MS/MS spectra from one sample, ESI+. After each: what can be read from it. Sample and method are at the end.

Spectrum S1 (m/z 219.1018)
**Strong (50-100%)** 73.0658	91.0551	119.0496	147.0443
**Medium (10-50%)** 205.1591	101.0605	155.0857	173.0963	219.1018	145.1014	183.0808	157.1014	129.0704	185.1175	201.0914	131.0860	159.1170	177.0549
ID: The ion is C13H15O3+. (p = 1.00). Retention 477 s.
Peak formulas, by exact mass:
- 73.0658 C4H9O+ loss of C9H6O2
- 91.0551 C7H7+ loss of C6H8O3
- 101.0605 C5H9O2+ loss of C8H6O
- 119.0496 C8H7O+ loss of C5H8O2
- 129.0704 C10H9+ loss of C3H6O3
- 131.0860 C10H11+ loss of C3H4O3
- 145.1014 C11H13+ loss of C2H2O3
- 147.0443 C9H7O2+ loss of C4H8O
- 155.0857 C12H11+ loss of CH2O2 + H2O
- 157.1014 C12H13+ loss of CH2O3
- 173.0963 C12H13O+ loss of CH2O2
- 177.0549 C10H9O3+ loss of C3H6
- 183.0808 C13H11O+ loss of 2 H2O
- 201.0914 C13H13O2+ loss of H2O
- 219.1018 C13H15O3+ precursor

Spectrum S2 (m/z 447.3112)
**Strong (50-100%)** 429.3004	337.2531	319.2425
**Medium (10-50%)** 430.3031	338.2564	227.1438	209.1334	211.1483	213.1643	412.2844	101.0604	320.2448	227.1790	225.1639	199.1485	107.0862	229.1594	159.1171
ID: The ion is C27H43O5+. (p = 0.99). Retention 479 s.
Peak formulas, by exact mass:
- 101.0604 C5H9O2+
- 107.0862 C8H11+
- 159.1171 C12H15+
- 199.1485 C15H19+
- 209.1334 C16H17+
- 211.1483 C16H19+
- 213.1643 C16H21+
- 225.1639 C17H21+
- 227.1438 C16H19O+
- 227.1790 C17H23+
- 229.1594 C16H21O+
- 319.2425 C24H31+ loss of C3H12O5
- 337.2531 C24H33O+ loss of C3H10O4
- 429.3004 C27H41O4+ loss of H2O

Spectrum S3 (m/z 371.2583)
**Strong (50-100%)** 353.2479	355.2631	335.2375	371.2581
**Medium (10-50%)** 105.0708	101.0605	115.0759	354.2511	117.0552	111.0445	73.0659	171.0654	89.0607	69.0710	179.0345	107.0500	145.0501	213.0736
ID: The ion is C24H35O3+. Likely class: Steroids and steroid derivatives. (p = 1.00). Retention 485 s.
Peak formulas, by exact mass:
- 69.0710 C5H9+
- 73.0659 C4H9O+
- 101.0605 C5H9O2+
- 105.0708 C8H9+
- 107.0500 C7H7O+
- 111.0445 C6H7O2+
- 115.0759 C6H11O2+
- 117.0552 C5H9O3+
- 335.2375 C24H31O+ loss of 2 H2O
- 353.2479 C24H33O2+ loss of H2O
- 371.2581 C24H35O3+ precursor

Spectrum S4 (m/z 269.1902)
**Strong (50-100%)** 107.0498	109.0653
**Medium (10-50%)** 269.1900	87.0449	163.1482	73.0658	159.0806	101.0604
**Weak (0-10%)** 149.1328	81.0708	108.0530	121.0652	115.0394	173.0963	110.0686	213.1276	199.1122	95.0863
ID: The ion is C19H25O+. (p = 0.99). Retention 467 s.
Peak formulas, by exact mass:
- 73.0658 C4H9O+ loss of C15H16
- 81.0708 C6H9+ loss of C13H16O
- 95.0863 C7H11+ loss of C12H14O
- 107.0498 C7H7O+ loss of C12H18
- 109.0653 C7H9O+ loss of C12H16
- 121.0652 C8H9O+ loss of C11H16
- 149.1328 C11H17+ loss of C8H8O
- 159.0806 C11H11O+ loss of C8H14
- 163.1482 C12H19+ loss of C7H6O
- 173.0963 C12H13O+ loss of C7H12
- 199.1122 C14H15O+ loss of C5H10
- 213.1276 C15H17O+ loss of C4H8
- 269.1900 C19H25O+ precursor

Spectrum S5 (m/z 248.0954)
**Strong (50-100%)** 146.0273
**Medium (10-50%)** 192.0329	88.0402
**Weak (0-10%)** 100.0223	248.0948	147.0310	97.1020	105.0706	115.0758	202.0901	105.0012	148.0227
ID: Likely formula C10H17NO4S ([M+H]+, ion C10H18NO4S+). Likely class: Carboxylic acids and derivatives. (p = 0.99). Retention 484 s.
Peak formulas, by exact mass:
- 88.0402 C3H6NO2+ loss of C7H12O2S
- 97.1020 C7H13+ loss of C3H5NO4S
- 100.0223 C4H6NS+ loss of C6H12O4
- 146.0273 C5H8NO2S+ loss of C5H10O2
- 192.0329 C6H10NO4S+ loss of C4H8
- 248.0948 C10H18NO4S+ precursor

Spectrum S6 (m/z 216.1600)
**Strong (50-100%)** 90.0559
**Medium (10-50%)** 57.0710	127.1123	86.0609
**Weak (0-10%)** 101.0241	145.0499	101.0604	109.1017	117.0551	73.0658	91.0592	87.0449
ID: Likely formula C11H21NO3 ([M+H]+, ion C11H22NO3+). Likely class: Carboxylic acids and derivatives. (p = 0.99). Retention 463 s.
Peak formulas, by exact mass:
- 57.0710 C4H9+ loss of C7H13NO3
- 73.0658 C4H9O+ loss of C7H13NO2
- 86.0609 C4H8NO+ loss of C7H14O2
- 90.0559 C3H8NO2+ loss of C8H14O
- 101.0241 C4H5O3+ loss of C7H17N
- 101.0604 C5H9O2+ loss of C6H13NO
- 109.1017 C8H13+ loss of C3H9NO3
- 117.0551 C5H9O3+ loss of C6H13N
- 127.1123 C8H15O+ loss of C3H7NO2

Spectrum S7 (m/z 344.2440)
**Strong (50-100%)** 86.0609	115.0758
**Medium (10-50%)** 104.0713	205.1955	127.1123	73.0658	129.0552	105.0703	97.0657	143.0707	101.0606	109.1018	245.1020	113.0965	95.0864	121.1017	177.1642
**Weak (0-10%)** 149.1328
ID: Likely formula C18H33NO5 ([M+H]+, ion C18H34NO5+). Likely class: Carboxylic acids and derivatives. (p = 0.97). Retention 461 s.
Chance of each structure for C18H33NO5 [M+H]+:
- O=C(O)CCCCCCCCCCCCC(=O)NCCCC(=O)O (in silico): 16%
- something else: 84%
Peak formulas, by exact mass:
- 73.0658 C4H9O+
- 86.0609 C4H8NO+
- 95.0864 C7H11+
- 97.0657 C6H9O+
- 101.0606 C5H9O2+
- 104.0713 C4H10NO2+
- 105.0703 C8H9+
- 109.1018 C8H13+
- 113.0965 C7H13O+
- 115.0758 C6H11O2+
- 121.1017 C9H13+
- 127.1123 C8H15O+
- 129.0552 C6H9O3+
- 149.1328 C11H17+ loss of C7H17NO5
- 177.1642 C13H21+ loss of C5H13NO5
- 205.1955 C15H25+ loss of C3H9NO5

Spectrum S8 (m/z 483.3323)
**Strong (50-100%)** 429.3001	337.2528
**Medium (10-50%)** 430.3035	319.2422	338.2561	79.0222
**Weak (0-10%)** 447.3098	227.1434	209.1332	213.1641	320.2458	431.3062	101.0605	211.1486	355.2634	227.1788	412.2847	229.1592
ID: Likely formula C27H46O7 ([M+H]+, ion C27H47O7+). Likely class: Steroids and steroid derivatives. (p = 0.99). Retention 474 s.
Peak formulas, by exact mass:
- 101.0605 C5H9O2+
- 209.1332 C16H17+
- 211.1486 C16H19+
- 213.1641 C16H21+
- 227.1434 C16H19O+
- 319.2422 C24H31+ loss of C3H16O7
- 337.2528 C24H33O+ loss of C3H14O6
- 355.2634 C24H35O2+ loss of C3H12O5
- 429.3001 C27H41O4+ loss of 3 H2O
- 447.3098 C27H43O5+ loss of 2 H2O

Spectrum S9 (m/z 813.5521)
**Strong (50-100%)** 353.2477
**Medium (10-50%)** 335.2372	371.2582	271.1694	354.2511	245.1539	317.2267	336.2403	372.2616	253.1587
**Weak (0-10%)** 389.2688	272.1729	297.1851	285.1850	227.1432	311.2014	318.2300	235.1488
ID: The ion is C48H77O10+. Likely class: Steroids and steroid derivatives. (p = 1.00). Retention 475 s.
Chance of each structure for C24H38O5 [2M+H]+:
- 3-alpha-7-beta-12-keto, CC(CCC(=O)O)C1CCC2C3C(O)CC4CC(O)CCC4(C)C3CC(=O)C12C: 30%
- something else: 70%
Peak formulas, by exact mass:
- 227.1432 C16H19O+
- 245.1539 C16H21O2+
- 253.1587 C18H21O+
- 271.1694 C18H23O2+
- 285.1850 C19H25O2+
- 297.1851 C20H25O2+
- 317.2267 C24H29+
- 335.2372 C24H31O+
- 353.2477 C24H33O2+
- 371.2582 C24H35O3+
- 389.2688 C24H37O4+

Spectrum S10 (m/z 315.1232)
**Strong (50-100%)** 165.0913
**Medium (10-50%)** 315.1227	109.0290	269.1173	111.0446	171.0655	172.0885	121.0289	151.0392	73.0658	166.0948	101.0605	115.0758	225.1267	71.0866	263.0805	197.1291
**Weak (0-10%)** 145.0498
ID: Ion formula probably C18H19O5+. (p = 0.72). Retention 471 s.
Peak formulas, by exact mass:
- 71.0866 C5H11+
- 73.0658 C4H9O+
- 101.0605 C5H9O2+
- 109.0290 C6H5O2+
- 111.0446 C6H7O2+
- 115.0758 C6H11O2+
- 121.0289 C7H5O2+ loss of C11H14O3
- 145.0498 C6H9O4+ loss of C12H10O
- 151.0392 C8H7O3+ loss of C10H12O2
- 165.0913 C10H13O2+ loss of C8H6O3
- 171.0655 C8H11O4+ loss of C10H8O
- 172.0885 C12H12O+•
- 269.1173 C17H17O3+ loss of CH2O2
- 315.1227 C18H19O5+ precursor

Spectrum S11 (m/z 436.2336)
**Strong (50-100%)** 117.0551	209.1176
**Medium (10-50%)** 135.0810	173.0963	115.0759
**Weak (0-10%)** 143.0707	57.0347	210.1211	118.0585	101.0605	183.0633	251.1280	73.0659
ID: Likely formula C23H30O7 ([M+NH4]+, ion C23H34NO7+). Likely class: Benzene and substituted derivatives. (p = 0.96). Retention 460 s.
Chance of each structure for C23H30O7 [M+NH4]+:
- CC(=O)OCC(O)COc1ccc(C(C)(C)c2ccc(OCC(O)CO)cc2)cc1 (in silico): 20%
- CC(=O)OC(CO)COc1ccc(C(C)(C)c2ccc(OCC(O)CO)cc2)cc1 (in silico): 4%
- something else: 76%
Peak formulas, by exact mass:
- 57.0347 C3H5O+
- 101.0605 C5H9O2+
- 115.0759 C6H11O2+
- 117.0551 C5H9O3+
- 135.0810 C9H11O+
- 173.0963 C12H13O+
- 209.1176 C12H17O3+
- 251.1280 C14H19O4+ loss of C9H15NO3

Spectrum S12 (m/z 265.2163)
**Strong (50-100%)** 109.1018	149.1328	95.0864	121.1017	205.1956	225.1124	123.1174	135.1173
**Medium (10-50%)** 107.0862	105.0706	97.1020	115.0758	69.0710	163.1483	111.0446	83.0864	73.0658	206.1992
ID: The ion is C17H29O2+. (p = 0.98). Retention 487 s.
Peak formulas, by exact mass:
- 69.0710 C5H9+ loss of C12H20O2
- 73.0658 C4H9O+ loss of C13H20O
- 83.0864 C6H11+ loss of C11H18O2
- 95.0864 C7H11+ loss of C10H18O2
- 97.1020 C7H13+ loss of C10H16O2
- 105.0706 C8H9+ loss of C9H20O2
- 107.0862 C8H11+ loss of C9H18O2
- 109.1018 C8H13+ loss of C9H16O2
- 111.0446 C6H7O2+ loss of C11H22
- 115.0758 C6H11O2+ loss of C11H18
- 121.1017 C9H13+ loss of C8H16O2
- 123.1174 C9H15+ loss of C8H14O2
- 135.1173 C10H15+ loss of C7H14O2
- 149.1328 C11H17+ loss of C6H12O2
- 163.1483 C12H19+ loss of C5H10O2
- 205.1956 C15H25+ loss of C2H4O2

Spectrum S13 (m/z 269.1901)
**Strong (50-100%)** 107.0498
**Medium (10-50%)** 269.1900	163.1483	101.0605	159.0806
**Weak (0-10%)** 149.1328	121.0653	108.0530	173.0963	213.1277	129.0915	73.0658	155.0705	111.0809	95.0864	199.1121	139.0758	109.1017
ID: The ion is C19H25O+. (p = 0.99). Retention 487 s.
Peak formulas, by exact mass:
- 73.0658 C4H9O+ loss of C15H16
- 95.0864 C7H11+ loss of C12H14O
- 107.0498 C7H7O+ loss of C12H18
- 109.1017 C8H13+ loss of C11H12O
- 111.0809 C7H11O+ loss of C12H14
- 121.0653 C8H9O+ loss of C11H16
- 149.1328 C11H17+ loss of C8H8O
- 159.0806 C11H11O+ loss of C8H14
- 163.1483 C12H19+ loss of C7H6O
- 173.0963 C12H13O+ loss of C7H12
- 199.1121 C14H15O+ loss of C5H10
- 213.1277 C15H17O+ loss of C4H8
- 269.1900 C19H25O+ precursor

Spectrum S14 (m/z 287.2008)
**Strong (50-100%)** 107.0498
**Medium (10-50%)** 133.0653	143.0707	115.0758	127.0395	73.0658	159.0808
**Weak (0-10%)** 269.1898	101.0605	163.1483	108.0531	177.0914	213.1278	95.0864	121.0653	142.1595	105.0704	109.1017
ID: The ion is C19H27O2+. (p = 1.00). Retention 467 s.
Peak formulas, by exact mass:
- 73.0658 C4H9O+
- 95.0864 C7H11+ loss of C12H16O2
- 101.0605 C5H9O2+ loss of C14H18
- 105.0704 C8H9+ loss of C11H18O2
- 107.0498 C7H7O+ loss of C12H20O
- 109.1017 C8H13+ loss of C11H14O2
- 115.0758 C6H11O2+ loss of C13H16
- 121.0653 C8H9O+ loss of C11H18O
- 133.0653 C9H9O+ loss of C10H18O
- 159.0808 C11H11O+ loss of C8H16O
- 163.1483 C12H19+ loss of C7H8O2
- 177.0914 C11H13O2+ loss of C8H14
- 213.1278 C15H17O+ loss of C4H10O
- 269.1898 C19H25O+ loss of H2O

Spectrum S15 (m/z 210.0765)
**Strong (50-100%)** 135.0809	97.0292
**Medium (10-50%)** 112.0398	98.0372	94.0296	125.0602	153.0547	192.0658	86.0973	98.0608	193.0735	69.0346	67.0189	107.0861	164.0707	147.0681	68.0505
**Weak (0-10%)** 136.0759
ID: Ion formula probably C10H12NO4+. (p = 0.90). Retention 471 s.
Peak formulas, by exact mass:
- 67.0189 C4H3O+ loss of C6H9NO3
- 68.0505 C4H6N+ loss of C6H6O4
- 69.0346 C4H5O+ loss of C6H7NO3
- 94.0296 C5H4NO+ loss of C5H8O3
- 97.0292 C5H5O2+ loss of C5H7NO2
- 98.0608 C5H8NO+ loss of C5H4O3
- 107.0861 C8H11+ loss of C2HNO4
- 112.0398 C5H6NO2+ loss of C5H6O2
- 125.0602 C7H9O2+ loss of C3H3NO2
- 135.0809 C9H11O+ loss of CHNO3
- 136.0759 C8H10NO+ loss of C2H2O3
- 147.0681 C9H9NO+•
- 153.0547 C8H9O3+ loss of C2H3NO
- 164.0707 C9H10NO2+ loss of CH2O2
- 192.0658 C10H10NO3+ loss of H2O
- 193.0735 C10H11NO3+•

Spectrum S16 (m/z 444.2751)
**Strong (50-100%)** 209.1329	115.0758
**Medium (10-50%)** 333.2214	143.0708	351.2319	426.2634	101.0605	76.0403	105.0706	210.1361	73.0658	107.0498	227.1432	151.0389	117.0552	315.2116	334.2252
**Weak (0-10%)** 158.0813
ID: Ion formula probably C26H38NO5+. (p = 0.77). Retention 453 s.
Peak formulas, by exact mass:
- 73.0658 C4H9O+
- 76.0403 C2H6NO2+
- 101.0605 C5H9O2+
- 105.0706 C8H9+
- 107.0498 C7H7O+
- 115.0758 C6H11O2+
- 117.0552 C5H9O3+
- 151.0389 C8H7O3+
- 158.0813 C7H12NO3+
- 209.1329 C16H17+
- 227.1432 C16H19O+
- 315.2116 C24H27+ loss of C2H11NO5
- 333.2214 C24H29O+ loss of C2H9NO4
- 351.2319 C24H31O2+ loss of C2H7NO3
- 426.2634 C26H36NO4+ loss of H2O

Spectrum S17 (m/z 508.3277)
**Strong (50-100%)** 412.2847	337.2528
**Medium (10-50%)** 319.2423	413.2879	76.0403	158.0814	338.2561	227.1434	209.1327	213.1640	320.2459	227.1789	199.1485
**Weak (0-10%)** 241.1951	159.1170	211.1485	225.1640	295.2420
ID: Likely formula C28H45NO7 ([M+H]+, ion C28H46NO7+). Likely class: Steroids and steroid derivatives. (p = 0.93). Retention 452 s.
Peak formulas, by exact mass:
- 76.0403 C2H6NO2+
- 158.0814 C7H12NO3+
- 159.1170 C12H15+
- 199.1485 C15H19+
- 209.1327 C16H17+
- 211.1485 C16H19+
- 213.1640 C16H21+
- 225.1640 C17H21+
- 227.1434 C16H19O+
- 241.1951 C18H25+
- 295.2420 C22H31+
- 412.2847 C26H38NO3+ loss of C2H8O4

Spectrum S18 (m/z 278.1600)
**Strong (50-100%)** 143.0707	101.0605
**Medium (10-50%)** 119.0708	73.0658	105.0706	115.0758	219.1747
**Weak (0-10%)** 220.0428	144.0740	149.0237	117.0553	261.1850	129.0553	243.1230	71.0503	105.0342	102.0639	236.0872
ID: Likely formula C12H20O6 ([M+NH4]+, ion C12H24NO6+). (p = 0.97). Retention 485 s.
Peak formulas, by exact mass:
- 73.0658 C4H9O+
- 101.0605 C5H9O2+ loss of C7H15NO4
- 105.0706 C8H9+ loss of C4H15NO6
- 115.0758 C6H11O2+ loss of C6H13NO4
- 117.0553 C5H9O3+ loss of C7H15NO3
- 119.0708 C5H11O3+ loss of C7H13NO3
- 129.0553 C6H9O3+ loss of C6H15NO3
- 149.0237 C8H5O3+ loss of C4H19NO3
- 243.1230 C12H19O5+ loss of H2O + NH3

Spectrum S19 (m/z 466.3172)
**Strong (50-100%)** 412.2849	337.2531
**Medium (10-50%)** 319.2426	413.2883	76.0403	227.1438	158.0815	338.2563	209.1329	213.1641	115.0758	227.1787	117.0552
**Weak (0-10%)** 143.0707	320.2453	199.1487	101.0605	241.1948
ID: [M+H]+ of C26H43NO6. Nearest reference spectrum glycocholic acid, CC(CCC(=O)NCC(=O)O)C1CCC2C3C(O)CC4CC(O)CCC4(C)C3CC(O)C12C; the fit is partial, so an isomer is as likely. Retention 470 s.
Peak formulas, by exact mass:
- 76.0403 C2H6NO2+
- 158.0815 C7H12NO3+
- 199.1487 C15H19+
- 209.1329 C16H17+
- 213.1641 C16H21+
- 227.1438 C16H19O+
- 241.1948 C18H25+
- 319.2426 C24H31+ loss of C2H13NO6
- 337.2531 C24H33O+ loss of C2H11NO5
- 412.2849 C26H38NO3+ loss of 3 H2O

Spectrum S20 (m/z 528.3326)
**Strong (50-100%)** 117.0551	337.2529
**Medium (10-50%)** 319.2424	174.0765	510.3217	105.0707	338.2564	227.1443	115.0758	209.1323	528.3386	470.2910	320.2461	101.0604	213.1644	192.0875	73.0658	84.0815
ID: The ion is best explained as C31H46NO6+. Retention 466 s.
Peak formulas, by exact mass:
- 73.0658 C4H9O+
- 84.0815 C5H10N+
- 101.0604 C5H9O2+
- 105.0707 C8H9+
- 115.0758 C6H11O2+
- 117.0551 C5H9O3+
- 174.0765 C7H12NO4+
- 192.0875 C7H14NO5+
- 209.1323 C16H17+
- 213.1644 C16H21+
- 227.1443 C16H19O+
- 319.2424 C24H31+
- 337.2529 C24H33O+ loss of C7H13NO5
- 470.2910 C28H40NO5+ loss of C3H6O
- 510.3217 C31H44NO5+ loss of H2O
- 528.3386 C31H46NO6+ precursor

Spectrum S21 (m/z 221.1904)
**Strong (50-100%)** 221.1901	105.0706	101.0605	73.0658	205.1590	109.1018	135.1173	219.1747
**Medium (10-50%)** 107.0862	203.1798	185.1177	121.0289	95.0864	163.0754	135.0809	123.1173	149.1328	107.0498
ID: Likely formula C15H24O ([M+H]+, ion C15H25O+). (p = 0.97). Retention 472 s.
Peak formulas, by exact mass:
- 73.0658 C4H9O+ loss of C11H16
- 95.0864 C7H11+ loss of C8H14O
- 105.0706 C8H9+ loss of C7H16O
- 107.0498 C7H7O+ loss of C8H18
- 107.0862 C8H11+ loss of C7H14O
- 109.1018 C8H13+ loss of C7H12O
- 123.1173 C9H15+ loss of C6H10O
- 135.0809 C9H11O+ loss of C6H14
- 135.1173 C10H15+ loss of C5H10O
- 149.1328 C11H17+ loss of C4H8O
- 203.1798 C15H23+ loss of H2O
- 205.1590 C14H21O+ loss of CH4
- 221.1901 C15H25O+ precursor

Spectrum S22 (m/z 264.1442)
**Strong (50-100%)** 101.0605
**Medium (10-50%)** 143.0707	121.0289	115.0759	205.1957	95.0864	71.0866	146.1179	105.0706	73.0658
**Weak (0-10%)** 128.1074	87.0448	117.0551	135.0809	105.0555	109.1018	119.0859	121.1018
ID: Likely formula C11H18O6 ([M+NH4]+, ion C11H22NO6+). (p = 0.91). Retention 455 s.
Peak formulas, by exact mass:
- 71.0866 C5H11+ loss of C6H11NO6
- 73.0658 C4H9O+ loss of C7H13NO5
- 87.0448 C4H7O2+ loss of C7H15NO4
- 95.0864 C7H11+ loss of C4H11NO6
- 101.0605 C5H9O2+ loss of C6H13NO4
- 105.0555 C4H9O3+ loss of C7H13NO3
- 105.0706 C8H9+ loss of C3H13NO6
- 109.1018 C8H13+ loss of C3H9NO6
- 115.0759 C6H11O2+ loss of C5H11NO4
- 117.0551 C5H9O3+ loss of C6H13NO3
- 119.0859 C9H11+ loss of C2H11NO6
- 121.0289 C7H5O2+ loss of C4H17NO4
- 121.1018 C9H13+ loss of C2H9NO6
- 135.0809 C9H11O+ loss of C2H11NO5

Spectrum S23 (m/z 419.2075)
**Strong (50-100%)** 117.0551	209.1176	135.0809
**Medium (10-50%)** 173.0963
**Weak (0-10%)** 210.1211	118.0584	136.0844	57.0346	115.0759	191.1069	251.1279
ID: Likely formula C23H30O7 ([M+H]+, ion C23H31O7+). Likely class: Benzene and substituted derivatives. (p = 0.98). Retention 463 s.
Chance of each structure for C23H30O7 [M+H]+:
- CC(=O)OCC(O)COc1ccc(C(C)(C)c2ccc(OCC(O)CO)cc2)cc1 (in silico): 14%
- CC(=O)OC(CO)COc1ccc(C(C)(C)c2ccc(OCC(O)CO)cc2)cc1 (in silico): 5%
- something else: 81%
Peak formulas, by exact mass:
- 57.0346 C3H5O+
- 115.0759 C6H11O2+
- 117.0551 C5H9O3+
- 135.0809 C9H11O+
- 173.0963 C12H13O+
- 191.1069 C12H15O2+
- 209.1176 C12H17O3+

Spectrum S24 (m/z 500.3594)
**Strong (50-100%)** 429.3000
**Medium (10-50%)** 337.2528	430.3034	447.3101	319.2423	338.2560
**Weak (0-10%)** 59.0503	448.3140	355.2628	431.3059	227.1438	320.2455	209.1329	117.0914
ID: Likely formula C27H46O7 ([M+NH4]+, ion C27H50NO7+). Likely class: Steroids and steroid derivatives. (p = 0.98). Retention 474 s.
Chance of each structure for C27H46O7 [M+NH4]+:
- CC(CCC(=O)OCC(O)CO)C1CCC2C3C(O)CC4CC(O)CCC4(C)C3CC(O)C12C (in silico): 9%
- CC(CCC(=O)OC(CO)CO)C1CCC2C3C(O)CC4CC(O)CCC4(C)C3CC(O)C12C (in silico): 3%
- something else: 88%
Peak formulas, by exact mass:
- 59.0503 C3H7O+
- 227.1438 C16H19O+
- 337.2528 C24H33O+ loss of C3H17NO6
- 355.2628 C24H35O2+ loss of C3H15NO5
- 429.3000 C27H41O4+ loss of H9NO3
- 447.3101 C27H43O5+ loss of 2 H2O + NH3

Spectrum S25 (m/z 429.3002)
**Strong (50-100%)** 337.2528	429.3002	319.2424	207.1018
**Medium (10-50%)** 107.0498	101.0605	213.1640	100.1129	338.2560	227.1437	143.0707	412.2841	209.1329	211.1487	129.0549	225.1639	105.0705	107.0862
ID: The ion is C27H41O4+. Likely class: Steroids and steroid derivatives. (p = 0.98). Retention 474 s.
Peak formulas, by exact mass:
- 101.0605 C5H9O2+
- 105.0705 C8H9+
- 107.0498 C7H7O+
- 107.0862 C8H11+
- 129.0549 C6H9O3+
- 207.1018 C12H15O3+
- 209.1329 C16H17+
- 211.1487 C16H19+
- 213.1640 C16H21+
- 225.1639 C17H21+
- 227.1437 C16H19O+
- 319.2424 C24H31+ loss of C3H10O4
- 337.2528 C24H33O+ loss of C3H8O3
- 429.3002 C27H41O4+ precursor

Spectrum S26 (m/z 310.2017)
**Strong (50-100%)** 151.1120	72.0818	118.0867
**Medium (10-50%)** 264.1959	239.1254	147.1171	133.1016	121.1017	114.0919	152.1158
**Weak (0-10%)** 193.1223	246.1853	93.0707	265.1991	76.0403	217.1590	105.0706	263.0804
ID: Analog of JA-L-Ile (CCC=CCC1C(=O)CCC1CC(=O)NC(C(=O)O)C(C)CC); mass difference -14.0157, -CH2. So [M+H]+ of C17H27NO4. The link is tentative. Retention 469 s.
Peak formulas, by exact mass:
- 72.0818 C4H10N+
- 93.0707 C7H9+
- 105.0706 C8H9+
- 114.0919 C6H12NO+ loss of C11H16O3
- 118.0867 C5H12NO2+ loss of C12H16O2
- 121.1017 C9H13+ loss of C8H15NO4
- 133.1016 C10H13+ loss of C7H15NO4
- 147.1171 C11H15+ loss of C6H13NO4
- 151.1120 C10H15O+ loss of C7H13NO3
- 193.1223 C12H17O2+ loss of C5H11NO2
- 246.1853 C16H24NO+ loss of CH2O2 + H2O
- 264.1959 C16H26NO2+ loss of CH2O2

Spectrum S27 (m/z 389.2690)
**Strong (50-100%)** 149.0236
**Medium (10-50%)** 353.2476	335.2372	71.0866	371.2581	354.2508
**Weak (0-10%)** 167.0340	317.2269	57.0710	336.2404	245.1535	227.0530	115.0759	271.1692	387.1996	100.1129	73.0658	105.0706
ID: The ion is C24H37O4+. Likely class: Steroids and steroid derivatives. (p = 1.00). Retention 484 s.
Peak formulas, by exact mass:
- 57.0710 C4H9+
- 71.0866 C5H11+
- 73.0658 C4H9O+
- 105.0706 C8H9+
- 115.0759 C6H11O2+
- 149.0236 C8H5O3+
- 167.0340 C8H7O4+
- 245.1535 C16H21O2+ loss of C8H16O2
- 271.1692 C18H23O2+ loss of C6H14O2
- 317.2269 C24H29+ loss of H8O4
- 335.2372 C24H31O+ loss of 3 H2O
- 353.2476 C24H33O2+ loss of 2 H2O
- 371.2581 C24H35O3+ loss of H2O

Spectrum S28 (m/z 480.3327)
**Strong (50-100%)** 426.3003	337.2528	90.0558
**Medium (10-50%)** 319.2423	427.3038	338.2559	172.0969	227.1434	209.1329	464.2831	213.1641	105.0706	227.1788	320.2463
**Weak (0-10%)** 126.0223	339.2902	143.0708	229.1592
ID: [M+H]+ of C27H45NO6. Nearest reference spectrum Ala-CA, CC(NC(=O)CCC(C)C1CCC2C3C(O)CC4CC(O)CCC4(C)C3CC(O)C12C)C(=O)O; the fit is partial, so an isomer is as likely. Retention 466 s.
Peak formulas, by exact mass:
- 90.0558 C3H8NO2+
- 105.0706 C8H9+
- 172.0969 C8H14NO3+
- 209.1329 C16H17+
- 213.1641 C16H21+
- 227.1434 C16H19O+
- 229.1592 C16H21O+
- 319.2423 C24H31+ loss of C3H15NO6
- 337.2528 C24H33O+ loss of C3H13NO5
- 426.3003 C27H40NO3+ loss of 3 H2O

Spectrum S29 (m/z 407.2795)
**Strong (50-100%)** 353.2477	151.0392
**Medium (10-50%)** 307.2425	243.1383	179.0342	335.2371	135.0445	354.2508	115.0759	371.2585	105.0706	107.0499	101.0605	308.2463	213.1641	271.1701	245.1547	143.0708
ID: The ion is C24H39O5+. Likely class: Steroids and steroid derivatives. (p = 1.00). Retention 478 s.
Peak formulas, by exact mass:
- 101.0605 C5H9O2+
- 105.0706 C8H9+
- 107.0499 C7H7O+
- 115.0759 C6H11O2+
- 135.0445 C8H7O2+
- 151.0392 C8H7O3+
- 179.0342 C9H7O4+
- 213.1641 C16H21+ loss of C8H18O5
- 245.1547 C16H21O2+ loss of C8H18O3
- 307.2425 C23H31+ loss of CH8O5
- 335.2371 C24H31O+ loss of H8O4
- 353.2477 C24H33O2+ loss of 3 H2O
- 371.2585 C24H35O3+ loss of 2 H2O

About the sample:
Source: Fusarium fujikuroi
MS platform: Q Exactive
Study design: Fusarium fujikuroi was grown in high- or low-nitrogen ICI medium, with or without conditioned medium from Ralstonia solanacearum GMI1000 or its ralsolamycin-deficient ΔrmyA mutant. The study asks how the bacterial lipopeptide ralsolamycin changes fungal secondary metabolite production.
Run details: material: culture extract; medium: high-nitrogen ICI medium (60 mM NH4NO3); treatment: unconditioned medium control
Dataset: Fusarium
Keywords: Co-Culture 10% ICI 100% ICI
Accession: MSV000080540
